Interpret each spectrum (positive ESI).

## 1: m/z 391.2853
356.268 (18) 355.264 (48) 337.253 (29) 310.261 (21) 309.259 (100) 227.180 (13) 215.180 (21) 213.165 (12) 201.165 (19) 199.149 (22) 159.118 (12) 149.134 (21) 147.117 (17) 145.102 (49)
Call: Putatively 12-Ketolithocholic acid (C24H38O4, [M+H]+): CC(CCC(=O)O)C1CCC2C3CCC4CC(O)CCC4(C)C3CC(=O)C12C. Compound class: Lipids and lipid-like molecules > Steroids and steroid derivatives. RT = 5.9 min.
Peak formulas, by exact mass: 145.102: C11H13+ | 147.117: C11H15+ | 149.134: C11H17+ | 159.118: C12H15+ | 199.149: C15H19+ | 201.165: C15H21+ | 213.165: C16H21+ | 215.180: C16H23+ | 227.180: C17H23+ | 309.259: C23H33+ (CH6O4 lost) | 337.253: C24H33O+ (3 H2O lost) | 355.264: C24H35O2+ (2 H2O lost)

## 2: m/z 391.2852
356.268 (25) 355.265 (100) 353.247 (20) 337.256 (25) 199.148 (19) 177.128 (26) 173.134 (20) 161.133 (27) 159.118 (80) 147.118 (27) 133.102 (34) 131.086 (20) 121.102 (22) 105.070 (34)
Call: The ion is C24H39O4+. Likely class: Steroids and steroid derivatives. RT = 5.2 min.
Peak formulas, by exact mass: 105.070: C8H9+ | 121.102: C9H13+ | 131.086: C10H11+ | 133.102: C10H13+ | 147.118: C11H15+ | 159.118: C12H15+ | 161.133: C12H17+ | 173.134: C13H17+ | 177.128: C12H17O+ | 199.148: C15H19+ | 337.256: C24H33O+ (3 H2O lost) | 355.265: C24H35O2+ (2 H2O lost)

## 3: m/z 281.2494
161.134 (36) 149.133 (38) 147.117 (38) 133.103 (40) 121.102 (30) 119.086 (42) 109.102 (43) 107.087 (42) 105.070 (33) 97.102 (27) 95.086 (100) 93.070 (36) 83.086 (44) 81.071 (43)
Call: The ion is C18H33O2+. Likely class: Fatty Acyls. RT = 6.9 min.
Peak formulas, by exact mass: 81.071: C6H9+ | 83.086: C6H11+ | 93.070: C7H9+ | 95.086: C7H11+ | 97.102: C7H13+ | 105.070: C8H9+ | 107.087: C8H11+ | 109.102: C8H13+ | 119.086: C9H11+ | 121.102: C9H13+ | 133.103: C10H13+ | 147.117: C11H15+ | 149.133: C11H17+

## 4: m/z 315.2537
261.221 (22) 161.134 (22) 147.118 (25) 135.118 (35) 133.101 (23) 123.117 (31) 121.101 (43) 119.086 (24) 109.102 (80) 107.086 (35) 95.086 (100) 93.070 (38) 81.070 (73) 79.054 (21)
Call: Ion C18H35O4+, likely [M+H]+ of C18H34O4; structure open. RT = 5.8 min.
Peak formulas, by exact mass: 79.054: C6H7+ | 81.070: C6H9+ | 93.070: C7H9+ | 95.086: C7H11+ | 107.086: C8H11+ | 109.102: C8H13+ | 119.086: C9H11+ | 121.101: C9H13+ | 123.117: C9H15+ | 133.101: C10H13+ | 135.118: C10H15+ | 147.118: C11H15+ | 161.134: C12H17+ | 261.221: C18H29O+ (3 H2O lost)
Candidates for C18H34O4 [M+H]+, with the chance of each: 18-hydroxy-(9,10)-epoxy-octadecanoate, O=C(O)CCCCCCCC1OC1CCCCCCCCO: 0.11 | not listed: 0.89

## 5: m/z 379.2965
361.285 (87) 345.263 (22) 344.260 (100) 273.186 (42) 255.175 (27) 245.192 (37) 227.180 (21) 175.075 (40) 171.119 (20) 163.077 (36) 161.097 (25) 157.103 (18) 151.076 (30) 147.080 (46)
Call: Ion formula probably C22H39N2O3+. RT = 5.1 min.
Peak formulas, by exact mass: 147.080: C10H11O+ | 151.076: C9H11O2+ | 157.103: C12H13+ | 161.097: C11H13O+ | 163.077: C10H11O2+ | 171.119: C13H15+ | 175.075: C11H11O2+ | 245.192: C17H25O+ | 344.260: C22H34NO2+ (H2O + NH3 lost) | 361.285: C22H37N2O2+ (H2O lost)

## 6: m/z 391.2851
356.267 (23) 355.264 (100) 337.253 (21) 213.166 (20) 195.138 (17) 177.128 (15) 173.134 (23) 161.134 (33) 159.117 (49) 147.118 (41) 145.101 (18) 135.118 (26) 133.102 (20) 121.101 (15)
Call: Ion C24H39O4+, likely [M+H]+ of C24H38O4; structure open. Likely class: Steroids and steroid derivatives. RT = 5.0 min.
Peak formulas, by exact mass: 121.101: C9H13+ | 133.102: C10H13+ | 135.118: C10H15+ | 145.101: C11H13+ | 147.118: C11H15+ | 159.117: C12H15+ | 161.134: C12H17+ | 173.134: C13H17+ | 177.128: C12H17O+ | 195.138: C12H19O2+ | 213.166: C16H21+ | 337.253: C24H33O+ (3 H2O lost) | 355.264: C24H35O2+ (2 H2O lost)
Candidates, with the chance of each: CC(CCC(=O)O)C1CCC2C3CC(=O)C4CC(O)CCC4(C)C3CCC12C as [M+H]+: 0.16 | 3beta,7beta-Dihydroxychol-5-en-24-oic Acid, CC(CCC(=O)O)C1CCC2C3C(O)C=C4CC(O)CCC4(C)C3CCC12C as [M+H]+: 0.06 | Muricholic acid, CC(CCC(=O)O)C1CCC2C3C(O)C(O)C4CC(O)CCC4(C)C3CCC12C as [M+H-H2O]+: 0.04 | 12alpha-hydroxy-3-oxo-5beta-cholan-24-oate, CC(CCC(=O)O)C1CCC2C3CCC4CC(=O)CCC4(C)C3CC(O)C12C as [M+H]+: 0.04 | not listed: 0.70

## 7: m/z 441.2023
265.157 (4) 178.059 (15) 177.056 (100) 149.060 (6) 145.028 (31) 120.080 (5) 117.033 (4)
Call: [M+H]+ of C24H28N2O6. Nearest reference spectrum Diferuloyl putrescine, C(=O)(C=Cc1ccc(O)c(OC)c1)NCCCCNC(=O)C=Cc1ccc(O)c(OC)c1; the fit is partial, so an isomer is as likely. Compound class: Benzenoids > Phenols. RT = 4.4 min.
Peak formulas, by exact mass: 117.033: C8H5O+ | 145.028: C9H5O2+ | 149.060: C9H9O2+ | 177.056: C10H9O3+ | 265.157: C14H21N2O3+

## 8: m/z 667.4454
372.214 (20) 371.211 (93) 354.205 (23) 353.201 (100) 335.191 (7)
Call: Not annotated. RT = 5.9 min

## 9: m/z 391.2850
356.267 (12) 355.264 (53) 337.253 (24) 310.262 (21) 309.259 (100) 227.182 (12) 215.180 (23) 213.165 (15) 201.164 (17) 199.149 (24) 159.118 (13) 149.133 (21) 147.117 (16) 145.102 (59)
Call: [M+H]+ of 12-Ketolithocholic acid (C24H38O4); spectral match. CC(CCC(=O)O)C1CCC2C3CCC4CC(O)CCC4(C)C3CC(=O)C12C. (Steroids and steroid derivatives). RT = 5.9 min.
Peak formulas, by exact mass: 145.102: C11H13+ | 147.117: C11H15+ | 149.133: C11H17+ | 159.118: C12H15+ | 199.149: C15H19+ | 201.164: C15H21+ | 213.165: C16H21+ | 215.180: C16H23+ | 227.182: C17H23+ | 309.259: C23H33+ (CH6O4 lost) | 337.253: C24H33O+ (3 H2O lost) | 355.264: C24H35O2+ (2 H2O lost)

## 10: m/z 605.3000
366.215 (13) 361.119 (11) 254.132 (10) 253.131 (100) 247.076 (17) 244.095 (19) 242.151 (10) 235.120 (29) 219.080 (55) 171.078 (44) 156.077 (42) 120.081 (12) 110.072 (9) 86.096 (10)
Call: No annotation. RT = 3.9 min

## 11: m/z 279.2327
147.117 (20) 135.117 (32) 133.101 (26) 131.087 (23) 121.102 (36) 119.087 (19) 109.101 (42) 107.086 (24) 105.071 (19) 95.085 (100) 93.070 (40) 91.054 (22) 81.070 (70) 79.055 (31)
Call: The ion is C18H31O2+. Likely class: Fatty Acyls. RT = 5.8 min.
Peak formulas, by exact mass: 79.055: C6H7+ | 81.070: C6H9+ | 91.054: C7H7+ | 93.070: C7H9+ | 95.085: C7H11+ | 105.071: C8H9+ | 107.086: C8H11+ | 109.101: C8H13+ | 119.087: C9H11+ | 121.102: C9H13+ | 131.087: C10H11+ | 133.101: C10H13+ | 135.117: C10H15+ | 147.117: C11H15+

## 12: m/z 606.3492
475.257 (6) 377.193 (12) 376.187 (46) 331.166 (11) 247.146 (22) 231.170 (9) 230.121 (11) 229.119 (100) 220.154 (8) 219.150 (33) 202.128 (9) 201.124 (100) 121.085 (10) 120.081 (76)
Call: Ion C30H48N5O8+, likely [M+H]+ of C30H47N5O8; structure open. Likely class: Carboxylic acids and derivatives. RT = 4.4 min.
Peak formulas, by exact mass: 120.081: C8H10N+ | 201.124: C9H17N2O3+ | 219.150: C13H19N2O+ | 229.119: C10H17N2O4+ | 231.170: C11H23N2O3+ | 247.146: C14H19N2O2+ | 331.166: C18H23N2O4+ | 376.187: C19H26N3O5+

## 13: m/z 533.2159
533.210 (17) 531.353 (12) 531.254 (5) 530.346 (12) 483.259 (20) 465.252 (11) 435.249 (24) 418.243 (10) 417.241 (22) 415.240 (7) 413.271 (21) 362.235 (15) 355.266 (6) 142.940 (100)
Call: Unknown. RT = 5.0 min

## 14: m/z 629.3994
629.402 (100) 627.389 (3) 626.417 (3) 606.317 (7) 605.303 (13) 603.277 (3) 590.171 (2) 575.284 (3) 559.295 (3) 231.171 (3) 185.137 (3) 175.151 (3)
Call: Unknown. RT = 5.7 min

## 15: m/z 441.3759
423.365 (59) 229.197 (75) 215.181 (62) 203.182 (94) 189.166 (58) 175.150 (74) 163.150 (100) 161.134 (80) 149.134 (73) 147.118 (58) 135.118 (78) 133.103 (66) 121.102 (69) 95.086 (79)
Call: Level 2: Soyaspongenol C | C30H48O2 | [M+H]+ | CC1(C)C=CC2(C)CCC3(C)C(=CCC4C5(C)CCC(O)C(C)(CO)C5CCC43C)C2C1. Class: Lipids and lipid-like molecules > Prenol lipids. RT = 7.5 min.
Peak formulas, by exact mass: 95.086: C7H11+ | 121.102: C9H13+ | 133.103: C10H13+ | 135.118: C10H15+ | 147.118: C11H15+ | 149.134: C11H17+ | 161.134: C12H17+ | 163.150: C12H19+ | 175.150: C13H19+ | 189.166: C14H21+ | 215.181: C16H23+ | 229.197: C17H25+ | 423.365: C30H47O+ (H2O lost)

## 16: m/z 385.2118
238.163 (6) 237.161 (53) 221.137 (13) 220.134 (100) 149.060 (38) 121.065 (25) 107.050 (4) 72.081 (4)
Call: The ion is C22H29N2O4+. RT = 4.1 min.
Peak formulas, by exact mass: 72.081: C4H10N+ | 107.050: C7H7O+ | 121.065: C8H9O+ | 149.060: C9H9O2+ | 220.134: C13H18NO2+ | 237.161: C13H21N2O2+

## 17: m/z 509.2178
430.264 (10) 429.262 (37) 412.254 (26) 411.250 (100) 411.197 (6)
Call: Ion C24H38NaO8S+, likely [M+Na]+ of C24H38O8S; structure open. Likely class: Steroids and steroid derivatives. RT = 4.8 min.
Peak formulas, by exact mass: 411.250: C24H36NaO4+ (H2O4S lost) | 429.262: C24H38NaO5+ (SO3 lost)
Candidates for C24H38O8S [M+Na]+, with the chance of each: CC(CCC(=O)O)C1CCC2C3C(O)CC4CC(OS(=O)(=O)O)CCC4(C)C3CC(=O)C12C (in silico): 0.13 | CC(CCC(=O)O)C1CCC2C3C(OS(=O)(=O)O)CC4CC(=O)CCC4(C)C3CC(O)C12C: 0.13 | CC(CCC(=O)O)C1CCC2C3C(=O)CC4CC(O)CCC4(C)C3CC(OS(=O)(=O)O)C12C (in silico): 0.03 | not listed: 0.71

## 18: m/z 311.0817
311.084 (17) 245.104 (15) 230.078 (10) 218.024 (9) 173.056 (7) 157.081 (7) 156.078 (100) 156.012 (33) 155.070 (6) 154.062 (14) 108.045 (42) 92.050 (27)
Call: [M+H]+, C12H14N4O4S, COc1cc(NS(=O)(=O)c2ccc(N)cc2)nc(OC)n1, Sulfadimethoxine [level 2] The spectrum does not separate it from Sulfadoxine (COc1ncnc(NS(=O)(=O)c2ccc(N)cc2)c1OC). Class: Benzene and substituted derivatives. RT = 4.2 min.
Peak formulas, by exact mass: 92.050: C6H6N+ | 108.045: C6H6NO+ | 154.062: C6H8N3O2+ | 155.070: C8H11O3+ | 156.012: C6H6NO2S+ | 156.078: C6H10N3O2+ | 173.056: C6H9N2O4+ | 218.024: C6H8N3O4S+ (C6H7N lost) | 245.104: C12H13N4O2+ (H2O2S lost) | 311.084: C12H15N4O4S+ precursor

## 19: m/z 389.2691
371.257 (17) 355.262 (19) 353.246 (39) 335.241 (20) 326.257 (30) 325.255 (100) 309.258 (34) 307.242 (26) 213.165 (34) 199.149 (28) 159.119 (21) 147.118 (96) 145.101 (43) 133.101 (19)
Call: The ion is C24H37O4+. Likely class: Steroids and steroid derivatives. RT = 6.0 min.
Peak formulas, by exact mass: 133.101: C10H13+ | 145.101: C11H13+ | 147.118: C11H15+ | 199.149: C15H19+ | 213.165: C16H21+ | 307.242: C23H31+ (CH6O4 lost) | 309.258: C23H33+ (CH4O4 lost) | 325.255: C23H33O+ (CH2O2 + H2O lost) | 335.241: C24H31O+ (3 H2O lost) | 353.246: C24H33O2+ (2 H2O lost) | 371.257: C24H35O3+ (H2O lost)

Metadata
Source: Mus musculus
Mass spectrometer: maXis
Preparation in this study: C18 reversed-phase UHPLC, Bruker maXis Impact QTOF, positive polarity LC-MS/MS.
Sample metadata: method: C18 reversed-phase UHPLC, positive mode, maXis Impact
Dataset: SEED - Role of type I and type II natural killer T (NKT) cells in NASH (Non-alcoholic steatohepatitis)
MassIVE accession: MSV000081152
